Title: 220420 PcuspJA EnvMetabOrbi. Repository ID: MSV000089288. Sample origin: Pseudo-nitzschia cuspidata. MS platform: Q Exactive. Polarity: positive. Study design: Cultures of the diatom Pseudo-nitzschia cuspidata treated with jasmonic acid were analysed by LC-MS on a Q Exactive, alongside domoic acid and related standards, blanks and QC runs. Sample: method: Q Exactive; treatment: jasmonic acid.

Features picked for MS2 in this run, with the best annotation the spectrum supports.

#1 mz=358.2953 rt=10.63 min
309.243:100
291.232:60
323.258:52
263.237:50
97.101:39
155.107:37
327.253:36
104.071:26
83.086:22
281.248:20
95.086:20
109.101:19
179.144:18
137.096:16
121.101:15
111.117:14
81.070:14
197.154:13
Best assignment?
Ion formula C20H40NO4+; adduct and structure open.
Fragment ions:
m/z 327.253 C19H35O4+
m/z 323.258 C20H35O3+
m/z 309.243 C19H33O3+
m/z 291.232 C19H31O2+
m/z 281.248 C18H33O2+
m/z 263.237 C18H31O+
m/z 197.154 C12H21O2+
m/z 179.144 C12H19O+
m/z 155.107 C9H15O2+
m/z 137.096 C9H13O+
m/z 111.117 C8H15+
m/z 109.101 C8H13+
m/z 97.101 C7H13+
m/z 95.086 C7H11+
m/z 83.086 C6H11+
m/z 81.070 C6H9+

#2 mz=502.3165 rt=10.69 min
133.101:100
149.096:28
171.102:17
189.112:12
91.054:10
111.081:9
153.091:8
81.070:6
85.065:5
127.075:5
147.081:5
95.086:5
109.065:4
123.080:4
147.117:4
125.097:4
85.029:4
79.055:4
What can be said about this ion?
Ion formula C29H44NO6+; adduct and structure open. Class: Benzene and substituted derivatives.
Fragment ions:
m/z 189.112 C9H17O4+
m/z 171.102 C9H15O3+
m/z 153.091 C9H13O2+
m/z 149.096 C10H13O+
m/z 147.081 C10H11O+
m/z 127.075 C7H11O2+
m/z 111.081 C7H11O+
m/z 109.065 C7H9O+
m/z 95.086 C7H11+
m/z 91.054 C7H7+
m/z 85.065 C5H9O+
m/z 81.070 C6H9+

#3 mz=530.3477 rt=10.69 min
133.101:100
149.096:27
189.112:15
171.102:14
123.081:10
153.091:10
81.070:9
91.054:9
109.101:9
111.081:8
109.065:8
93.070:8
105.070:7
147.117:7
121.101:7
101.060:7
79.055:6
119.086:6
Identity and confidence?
Ion formula C31H48NO6+; adduct and structure open.
Fragment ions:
m/z 189.112 C9H17O4+
m/z 171.102 C9H15O3+
m/z 153.091 C9H13O2+
m/z 149.096 C10H13O+
m/z 147.117 C11H15+
m/z 119.086 C9H11+
m/z 111.081 C7H11O+
m/z 109.101 C8H13+
m/z 109.065 C7H9O+
m/z 105.070 C8H9+
m/z 101.060 C5H9O2+
m/z 93.070 C7H9+
m/z 91.054 C7H7+
m/z 81.070 C6H9+
m/z 79.055 C6H7+

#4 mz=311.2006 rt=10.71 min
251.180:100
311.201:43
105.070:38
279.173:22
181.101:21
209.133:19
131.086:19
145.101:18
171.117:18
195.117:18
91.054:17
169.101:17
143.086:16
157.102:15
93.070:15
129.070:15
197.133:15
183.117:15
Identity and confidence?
Ion formula C21H27O2+; adduct and structure open. Class: Prenol lipids.
Fragment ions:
m/z 311.201 C21H27O2+ precursor
m/z 251.180 C19H23+
m/z 209.133 C16H17+
m/z 197.133 C15H17+
m/z 195.117 C15H15+
m/z 183.117 C14H15+
m/z 181.101 C14H13+
m/z 171.117 C13H15+
m/z 169.101 C13H13+
m/z 157.102 C12H13+
m/z 145.101 C11H13+
m/z 143.086 C11H11+
m/z 131.086 C10H11+
m/z 129.070 C10H9+
m/z 105.070 C8H9+
m/z 93.070 C7H9+
m/z 91.054 C7H7+

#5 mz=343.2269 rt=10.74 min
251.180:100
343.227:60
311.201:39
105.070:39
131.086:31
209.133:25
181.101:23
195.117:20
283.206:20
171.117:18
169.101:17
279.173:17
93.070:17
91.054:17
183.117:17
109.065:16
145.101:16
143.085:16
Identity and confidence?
Ion formula C22H31O3+; adduct and structure open.
Fragment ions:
m/z 343.227 C22H31O3+ precursor
m/z 311.201 C21H27O2+
m/z 283.206 C20H27O+
m/z 251.180 C19H23+
m/z 209.133 C16H17+
m/z 195.117 C15H15+
m/z 183.117 C14H15+
m/z 181.101 C14H13+
m/z 171.117 C13H15+
m/z 169.101 C13H13+
m/z 145.101 C11H13+
m/z 143.085 C11H11+
m/z 131.086 C10H11+
m/z 109.065 C7H9O+
m/z 105.070 C8H9+
m/z 93.070 C7H9+
m/z 91.054 C7H7+

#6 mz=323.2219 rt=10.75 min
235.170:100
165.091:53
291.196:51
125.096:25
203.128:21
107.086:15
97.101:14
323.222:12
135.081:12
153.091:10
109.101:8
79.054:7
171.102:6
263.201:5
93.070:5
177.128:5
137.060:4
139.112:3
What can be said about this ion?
Ion C19H31O4+, likely [M+H]+ of C19H30O4; structure open.
Fragment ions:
m/z 323.222 C19H31O4+ precursor
m/z 291.196 C18H27O3+
m/z 263.201 C17H27O2+
m/z 235.170 C15H23O2+
m/z 203.128 C10H19O4+
m/z 177.128 C12H17O+
m/z 171.102 C9H15O3+
m/z 165.091 C10H13O2+
m/z 153.091 C9H13O2+
m/z 137.060 C8H9O2+
m/z 135.081 C9H11O+
m/z 125.096 C8H13O+
m/z 109.101 C8H13+
m/z 107.086 C8H11+
m/z 97.101 C7H13+
m/z 93.070 C7H9+
m/z 79.054 C6H7+

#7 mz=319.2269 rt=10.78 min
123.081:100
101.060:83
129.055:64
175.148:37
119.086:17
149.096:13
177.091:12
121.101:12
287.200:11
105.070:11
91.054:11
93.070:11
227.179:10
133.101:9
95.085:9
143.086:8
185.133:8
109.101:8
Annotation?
Ion formula C20H31O3+; adduct and structure open.
Fragment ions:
m/z 227.179 C17H23+
m/z 185.133 C14H17+
m/z 177.091 C11H13O2+
m/z 175.148 C13H19+
m/z 149.096 C10H13O+
m/z 143.086 C11H11+
m/z 129.055 C6H9O3+
m/z 119.086 C9H11+
m/z 109.101 C8H13+
m/z 105.070 C8H9+
m/z 101.060 C5H9O2+
m/z 95.085 C7H11+
m/z 93.070 C7H9+
m/z 91.054 C7H7+

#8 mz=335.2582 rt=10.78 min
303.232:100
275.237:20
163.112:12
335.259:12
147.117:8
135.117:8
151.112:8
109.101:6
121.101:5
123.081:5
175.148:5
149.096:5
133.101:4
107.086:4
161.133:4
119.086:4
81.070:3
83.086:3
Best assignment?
Ion formula C21H35O3+; adduct and structure open.
Fragment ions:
m/z 335.259 C21H35O3+ precursor
m/z 303.232 C20H31O2+
m/z 275.237 C19H31O+
m/z 175.148 C13H19+
m/z 163.112 C11H15O+
m/z 151.112 C10H15O+
m/z 149.096 C10H13O+
m/z 147.117 C11H15+
m/z 135.117 C10H15+
m/z 109.101 C8H13+

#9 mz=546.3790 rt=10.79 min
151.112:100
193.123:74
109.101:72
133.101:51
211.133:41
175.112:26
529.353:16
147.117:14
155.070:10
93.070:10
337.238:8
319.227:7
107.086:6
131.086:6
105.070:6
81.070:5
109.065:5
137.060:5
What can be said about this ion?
Ion C32H52NO6+, likely [M+NH4]+ of C32H48O6; structure open.
Fragment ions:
m/z 529.353 C32H49O6+
m/z 337.238 C20H33O4+
m/z 319.227 C20H31O3+
m/z 211.133 C12H19O3+
m/z 193.123 C12H17O2+
m/z 175.112 C12H15O+
m/z 155.070 C8H11O3+
m/z 151.112 C10H15O+
m/z 147.117 C11H15+
m/z 137.060 C8H9O2+
m/z 131.086 C10H11+
m/z 109.101 C8H13+
m/z 109.065 C7H9O+
m/z 107.086 C8H11+
m/z 105.070 C8H9+
m/z 93.070 C7H9+
m/z 81.070 C6H9+

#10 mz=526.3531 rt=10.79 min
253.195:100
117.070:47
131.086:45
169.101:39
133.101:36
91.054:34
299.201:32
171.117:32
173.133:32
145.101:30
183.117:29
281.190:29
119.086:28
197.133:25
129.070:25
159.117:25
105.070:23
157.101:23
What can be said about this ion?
Best ion formula, uncertain: C32H48NO5+.
Fragment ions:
m/z 299.201 C20H27O2+
m/z 281.190 C20H25O+
m/z 253.195 C19H25+
m/z 197.133 C15H17+
m/z 183.117 C14H15+
m/z 173.133 C13H17+
m/z 171.117 C13H15+
m/z 169.101 C13H13+
m/z 159.117 C12H15+
m/z 157.101 C12H13+
m/z 145.101 C11H13+
m/z 131.086 C10H11+
m/z 129.070 C10H9+
m/z 119.086 C9H11+
m/z 117.070 C9H9+
m/z 105.070 C8H9+
m/z 91.054 C7H7+

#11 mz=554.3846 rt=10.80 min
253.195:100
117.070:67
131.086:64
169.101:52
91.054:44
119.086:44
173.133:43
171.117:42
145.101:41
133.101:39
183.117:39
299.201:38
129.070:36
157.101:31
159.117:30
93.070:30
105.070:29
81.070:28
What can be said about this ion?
Best ion formula, uncertain: C34H52NO5+.
Fragment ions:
m/z 299.201 C20H27O2+
m/z 253.195 C19H25+
m/z 183.117 C14H15+
m/z 173.133 C13H17+
m/z 171.117 C13H15+
m/z 169.101 C13H13+
m/z 159.117 C12H15+
m/z 157.101 C12H13+
m/z 145.101 C11H13+
m/z 131.086 C10H11+
m/z 129.070 C10H9+
m/z 119.086 C9H11+
m/z 117.070 C9H9+
m/z 105.070 C8H9+
m/z 93.070 C7H9+
m/z 91.054 C7H7+
m/z 81.070 C6H9+

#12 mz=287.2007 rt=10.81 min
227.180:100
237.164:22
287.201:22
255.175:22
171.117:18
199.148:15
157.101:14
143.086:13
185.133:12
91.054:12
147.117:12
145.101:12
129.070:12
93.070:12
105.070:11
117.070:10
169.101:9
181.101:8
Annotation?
Ion formula C19H27O2+; adduct and structure open.
Fragment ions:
m/z 287.201 C19H27O2+ precursor
m/z 255.175 C18H23O+
m/z 237.164 C18H21+
m/z 227.180 C17H23+
m/z 199.148 C15H19+
m/z 185.133 C14H17+
m/z 171.117 C13H15+
m/z 169.101 C13H13+
m/z 157.101 C12H13+
m/z 147.117 C11H15+
m/z 145.101 C11H13+
m/z 143.086 C11H11+
m/z 129.070 C10H9+
m/z 117.070 C9H9+
m/z 105.070 C8H9+
m/z 93.070 C7H9+
m/z 91.054 C7H7+

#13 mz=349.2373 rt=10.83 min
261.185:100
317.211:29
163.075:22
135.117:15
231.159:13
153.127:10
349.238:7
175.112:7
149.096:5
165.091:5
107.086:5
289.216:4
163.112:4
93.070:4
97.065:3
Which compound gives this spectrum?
Ion formula C21H33O4+; adduct and structure open.
Fragment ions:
m/z 349.238 C21H33O4+ precursor
m/z 317.211 C20H29O3+
m/z 289.216 C19H29O2+
m/z 261.185 C17H25O2+
m/z 231.159 C12H23O4+
m/z 175.112 C12H15O+
m/z 165.091 C10H13O2+
m/z 163.112 C11H15O+
m/z 163.075 C10H11O2+
m/z 153.127 C10H17O+
m/z 149.096 C10H13O+
m/z 135.117 C10H15+
m/z 107.086 C8H11+

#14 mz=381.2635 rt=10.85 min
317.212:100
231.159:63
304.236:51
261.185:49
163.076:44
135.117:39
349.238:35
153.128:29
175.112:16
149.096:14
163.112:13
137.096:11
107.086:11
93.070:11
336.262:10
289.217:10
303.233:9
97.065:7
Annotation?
Ion formula C22H37O5+; adduct and structure open. This ion alone may not settle the call.
Fragment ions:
m/z 349.238 C21H33O4+
m/z 317.212 C20H29O3+
m/z 303.233 C20H31O2+
m/z 289.217 C19H29O2+
m/z 261.185 C17H25O2+
m/z 231.159 C12H23O4+
m/z 175.112 C12H15O+
m/z 163.112 C11H15O+
m/z 163.076 C10H11O2+
m/z 153.128 C10H17O+
m/z 149.096 C10H13O+
m/z 137.096 C9H13O+
m/z 135.117 C10H15+
m/z 107.086 C8H11+
m/z 97.065 C6H9O+
m/z 93.070 C7H9+

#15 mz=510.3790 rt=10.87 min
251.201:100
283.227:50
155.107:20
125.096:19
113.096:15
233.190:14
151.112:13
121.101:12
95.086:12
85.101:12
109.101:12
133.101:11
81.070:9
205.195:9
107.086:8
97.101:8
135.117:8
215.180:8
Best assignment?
Ion formula C29H52NO6+; adduct and structure open.
Fragment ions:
m/z 283.227 C17H31O3+
m/z 251.201 C16H27O2+
m/z 233.190 C16H25O+
m/z 215.180 C16H23+
m/z 205.195 C15H25+
m/z 155.107 C9H15O2+
m/z 151.112 C10H15O+
m/z 135.117 C10H15+
m/z 125.096 C8H13O+
m/z 113.096 C7H13O+
m/z 109.101 C8H13+
m/z 107.086 C8H11+
m/z 97.101 C7H13+
m/z 95.086 C7H11+
m/z 85.101 C6H13+
m/z 81.070 C6H9+

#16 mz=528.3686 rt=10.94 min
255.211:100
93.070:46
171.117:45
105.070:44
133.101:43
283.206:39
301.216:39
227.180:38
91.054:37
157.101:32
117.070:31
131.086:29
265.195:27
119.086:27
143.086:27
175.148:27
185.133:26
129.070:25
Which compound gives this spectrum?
Ion formula C32H50NO5+; adduct and structure open.
Fragment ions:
m/z 301.216 C20H29O2+
m/z 283.206 C20H27O+
m/z 265.195 C20H25+
m/z 255.211 C19H27+
m/z 227.180 C17H23+
m/z 185.133 C14H17+
m/z 175.148 C13H19+
m/z 171.117 C13H15+
m/z 157.101 C12H13+
m/z 143.086 C11H11+
m/z 131.086 C10H11+
m/z 129.070 C10H9+
m/z 119.086 C9H11+
m/z 117.070 C9H9+
m/z 105.070 C8H9+
m/z 93.070 C7H9+
m/z 91.054 C7H7+

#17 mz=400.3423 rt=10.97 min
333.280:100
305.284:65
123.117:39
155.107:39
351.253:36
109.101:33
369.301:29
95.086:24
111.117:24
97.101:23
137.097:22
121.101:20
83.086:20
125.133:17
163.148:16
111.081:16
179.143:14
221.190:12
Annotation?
Ion formula C23H46NO4+; adduct and structure open.
Fragment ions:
m/z 369.301 C22H41O4+
m/z 333.280 C22H37O2+
m/z 305.284 C21H37O+
m/z 179.143 C12H19O+
m/z 163.148 C12H19+
m/z 155.107 C9H15O2+
m/z 137.097 C9H13O+
m/z 125.133 C9H17+
m/z 123.117 C9H15+
m/z 111.117 C8H15+
m/z 111.081 C7H11O+
m/z 109.101 C8H13+
m/z 97.101 C7H13+
m/z 95.086 C7H11+
m/z 83.086 C6H11+

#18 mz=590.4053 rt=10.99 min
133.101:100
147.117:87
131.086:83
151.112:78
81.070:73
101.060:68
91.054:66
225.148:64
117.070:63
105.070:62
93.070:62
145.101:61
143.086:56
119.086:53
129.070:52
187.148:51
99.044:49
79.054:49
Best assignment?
Ion C34H56NO7+, likely [M+NH4]+ of C34H52O7; structure open.
Fragment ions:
m/z 225.148 C13H21O3+
m/z 187.148 C14H19+
m/z 151.112 C10H15O+
m/z 147.117 C11H15+
m/z 145.101 C11H13+
m/z 143.086 C11H11+
m/z 131.086 C10H11+
m/z 129.070 C10H9+
m/z 119.086 C9H11+
m/z 117.070 C9H9+
m/z 105.070 C8H9+
m/z 101.060 C5H9O2+
m/z 99.044 C5H7O2+
m/z 93.070 C7H9+
m/z 91.054 C7H7+
m/z 81.070 C6H9+
m/z 79.054 C6H7+

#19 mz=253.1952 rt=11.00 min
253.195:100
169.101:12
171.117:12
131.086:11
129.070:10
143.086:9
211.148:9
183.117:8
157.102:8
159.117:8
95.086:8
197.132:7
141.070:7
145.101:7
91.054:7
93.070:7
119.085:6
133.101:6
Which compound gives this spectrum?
Ion formula C19H25+; adduct and structure open.
Fragment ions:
m/z 253.195 C19H25+ precursor
m/z 211.148 C16H19+
m/z 197.132 C15H17+
m/z 183.117 C14H15+
m/z 171.117 C13H15+
m/z 169.101 C13H13+
m/z 159.117 C12H15+
m/z 157.102 C12H13+
m/z 145.101 C11H13+
m/z 143.086 C11H11+
m/z 141.070 C11H9+
m/z 131.086 C10H11+
m/z 129.070 C10H9+
m/z 119.085 C9H11+
m/z 95.086 C7H11+
m/z 93.070 C7H9+
m/z 91.054 C7H7+

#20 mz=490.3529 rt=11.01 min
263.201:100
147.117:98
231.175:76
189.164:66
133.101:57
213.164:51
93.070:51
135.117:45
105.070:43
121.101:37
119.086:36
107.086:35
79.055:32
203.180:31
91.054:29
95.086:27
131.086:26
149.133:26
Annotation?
Best ion formula, uncertain: C29H48NO5+.
Fragment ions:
m/z 263.201 C17H27O2+
m/z 231.175 C16H23O+
m/z 213.164 C16H21+
m/z 203.180 C15H23+
m/z 189.164 C14H21+
m/z 149.133 C11H17+
m/z 147.117 C11H15+
m/z 135.117 C10H15+
m/z 131.086 C10H11+
m/z 119.086 C9H11+
m/z 107.086 C8H11+
m/z 105.070 C8H9+
m/z 95.086 C7H11+
m/z 93.070 C7H9+
m/z 91.054 C7H7+
m/z 79.055 C6H7+

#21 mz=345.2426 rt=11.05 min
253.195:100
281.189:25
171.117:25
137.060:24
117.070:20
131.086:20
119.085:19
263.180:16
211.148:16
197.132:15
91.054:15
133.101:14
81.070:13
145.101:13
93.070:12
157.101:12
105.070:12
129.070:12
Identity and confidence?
Ion formula C22H33O3+; adduct and structure open.
Fragment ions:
m/z 281.189 C20H25O+
m/z 263.180 C20H23+
m/z 253.195 C19H25+
m/z 211.148 C16H19+
m/z 197.132 C15H17+
m/z 171.117 C13H15+
m/z 157.101 C12H13+
m/z 145.101 C11H13+
m/z 137.060 C8H9O2+
m/z 131.086 C10H11+
m/z 129.070 C10H9+
m/z 119.085 C9H11+
m/z 117.070 C9H9+
m/z 105.070 C8H9+
m/z 93.070 C7H9+
m/z 91.054 C7H7+
m/z 81.070 C6H9+

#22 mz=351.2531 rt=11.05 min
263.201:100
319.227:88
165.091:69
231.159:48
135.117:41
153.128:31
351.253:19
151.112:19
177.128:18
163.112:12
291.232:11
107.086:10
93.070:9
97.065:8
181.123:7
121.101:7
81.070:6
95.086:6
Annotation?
Ion formula C21H35O4+; adduct and structure open.
Fragment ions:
m/z 351.253 C21H35O4+ precursor
m/z 319.227 C20H31O3+
m/z 291.232 C19H31O2+
m/z 263.201 C17H27O2+
m/z 231.159 C12H23O4+
m/z 181.123 C11H17O2+
m/z 177.128 C12H17O+
m/z 165.091 C10H13O2+
m/z 163.112 C11H15O+
m/z 153.128 C10H17O+
m/z 151.112 C10H15O+
m/z 135.117 C10H15+
m/z 107.086 C8H11+
m/z 97.065 C6H9O+
m/z 95.086 C7H11+
m/z 93.070 C7H9+
m/z 81.070 C6H9+

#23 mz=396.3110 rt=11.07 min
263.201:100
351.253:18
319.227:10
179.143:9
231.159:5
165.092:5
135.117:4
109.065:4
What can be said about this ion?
Ion formula C23H42NO4+; adduct and structure open.
Fragment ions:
m/z 351.253 C21H35O4+
m/z 319.227 C20H31O3+
m/z 263.201 C17H27O2+
m/z 231.159 C12H23O4+
m/z 179.143 C12H19O+
m/z 165.092 C10H13O2+
m/z 135.117 C10H15+
m/z 109.065 C7H9O+

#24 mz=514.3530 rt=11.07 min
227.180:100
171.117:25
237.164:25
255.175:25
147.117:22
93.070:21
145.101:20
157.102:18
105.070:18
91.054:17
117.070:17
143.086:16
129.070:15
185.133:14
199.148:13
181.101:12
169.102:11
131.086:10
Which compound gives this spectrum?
Best ion formula, uncertain: C31H48NO5+.
Fragment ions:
m/z 255.175 C18H23O+
m/z 237.164 C18H21+
m/z 227.180 C17H23+
m/z 199.148 C15H19+
m/z 185.133 C14H17+
m/z 181.101 C14H13+
m/z 171.117 C13H15+
m/z 169.102 C13H13+
m/z 157.102 C12H13+
m/z 147.117 C11H15+
m/z 145.101 C11H13+
m/z 143.086 C11H11+
m/z 131.086 C10H11+
m/z 129.070 C10H9+
m/z 117.070 C9H9+
m/z 105.070 C8H9+
m/z 93.070 C7H9+
m/z 91.054 C7H7+

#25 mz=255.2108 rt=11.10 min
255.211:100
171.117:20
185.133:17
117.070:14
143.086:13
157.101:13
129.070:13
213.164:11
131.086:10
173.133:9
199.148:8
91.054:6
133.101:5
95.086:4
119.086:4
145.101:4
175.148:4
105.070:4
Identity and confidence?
Ion formula C19H27+; adduct and structure open.
Fragment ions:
m/z 255.211 C19H27+ precursor
m/z 213.164 C16H21+
m/z 199.148 C15H19+
m/z 185.133 C14H17+
m/z 175.148 C13H19+
m/z 173.133 C13H17+
m/z 171.117 C13H15+
m/z 157.101 C12H13+
m/z 145.101 C11H13+
m/z 143.086 C11H11+
m/z 131.086 C10H11+
m/z 129.070 C10H9+
m/z 119.086 C9H11+
m/z 117.070 C9H9+
m/z 105.070 C8H9+
m/z 95.086 C7H11+
m/z 91.054 C7H7+

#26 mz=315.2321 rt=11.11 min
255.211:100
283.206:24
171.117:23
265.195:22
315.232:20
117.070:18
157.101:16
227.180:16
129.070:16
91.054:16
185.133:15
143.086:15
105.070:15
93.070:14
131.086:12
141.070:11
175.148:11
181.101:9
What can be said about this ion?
Ion formula C21H31O2+; adduct and structure open.
Fragment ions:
m/z 315.232 C21H31O2+ precursor
m/z 283.206 C20H27O+
m/z 265.195 C20H25+
m/z 255.211 C19H27+
m/z 227.180 C17H23+
m/z 185.133 C14H17+
m/z 175.148 C13H19+
m/z 171.117 C13H15+
m/z 157.101 C12H13+
m/z 143.086 C11H11+
m/z 141.070 C11H9+
m/z 131.086 C10H11+
m/z 129.070 C10H9+
m/z 117.070 C9H9+
m/z 105.070 C8H9+
m/z 93.070 C7H9+
m/z 91.054 C7H7+

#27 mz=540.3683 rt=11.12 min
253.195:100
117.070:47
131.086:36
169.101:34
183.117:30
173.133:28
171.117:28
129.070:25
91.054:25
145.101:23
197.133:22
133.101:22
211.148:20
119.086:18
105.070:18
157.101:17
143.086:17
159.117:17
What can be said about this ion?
Ion C33H50NO5+, likely [M+NH4]+ of C33H46O5; structure open.
Fragment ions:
m/z 253.195 C19H25+
m/z 211.148 C16H19+
m/z 197.133 C15H17+
m/z 183.117 C14H15+
m/z 173.133 C13H17+
m/z 171.117 C13H15+
m/z 169.101 C13H13+
m/z 159.117 C12H15+
m/z 157.101 C12H13+
m/z 145.101 C11H13+
m/z 143.086 C11H11+
m/z 131.086 C10H11+
m/z 129.070 C10H9+
m/z 119.086 C9H11+
m/z 117.070 C9H9+
m/z 105.070 C8H9+
m/z 91.054 C7H7+

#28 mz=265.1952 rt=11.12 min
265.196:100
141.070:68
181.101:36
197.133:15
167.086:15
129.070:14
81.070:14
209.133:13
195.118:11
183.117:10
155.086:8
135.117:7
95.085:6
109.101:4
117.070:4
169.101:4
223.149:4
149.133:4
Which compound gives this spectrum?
Ion formula C20H25+; adduct and structure open. Co-elutes with 26, which gives this ion as a fragment: possibly formed in the source.
Fragment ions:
m/z 265.196 C20H25+ precursor
m/z 223.149 C17H19+
m/z 209.133 C16H17+
m/z 197.133 C15H17+
m/z 195.118 C15H15+
m/z 183.117 C14H15+
m/z 181.101 C14H13+
m/z 169.101 C13H13+
m/z 167.086 C13H11+
m/z 155.086 C12H11+
m/z 149.133 C11H17+
m/z 141.070 C11H9+
m/z 135.117 C10H15+
m/z 129.070 C10H9+
m/z 117.070 C9H9+
m/z 109.101 C8H13+
m/z 95.085 C7H11+
m/z 81.070 C6H9+

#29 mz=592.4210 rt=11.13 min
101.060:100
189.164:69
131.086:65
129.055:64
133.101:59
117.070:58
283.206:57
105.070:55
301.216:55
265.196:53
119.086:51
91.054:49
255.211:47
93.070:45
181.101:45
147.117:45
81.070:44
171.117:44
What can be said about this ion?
Best ion formula, uncertain: C34H58NO7+.
Fragment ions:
m/z 301.216 C20H29O2+
m/z 283.206 C20H27O+
m/z 265.196 C20H25+
m/z 255.211 C19H27+
m/z 189.164 C14H21+
m/z 181.101 C14H13+
m/z 171.117 C13H15+
m/z 147.117 C11H15+
m/z 131.086 C10H11+
m/z 129.055 C6H9O3+
m/z 119.086 C9H11+
m/z 117.070 C9H9+
m/z 105.070 C8H9+
m/z 101.060 C5H9O2+
m/z 93.070 C7H9+
m/z 91.054 C7H7+
m/z 81.070 C6H9+
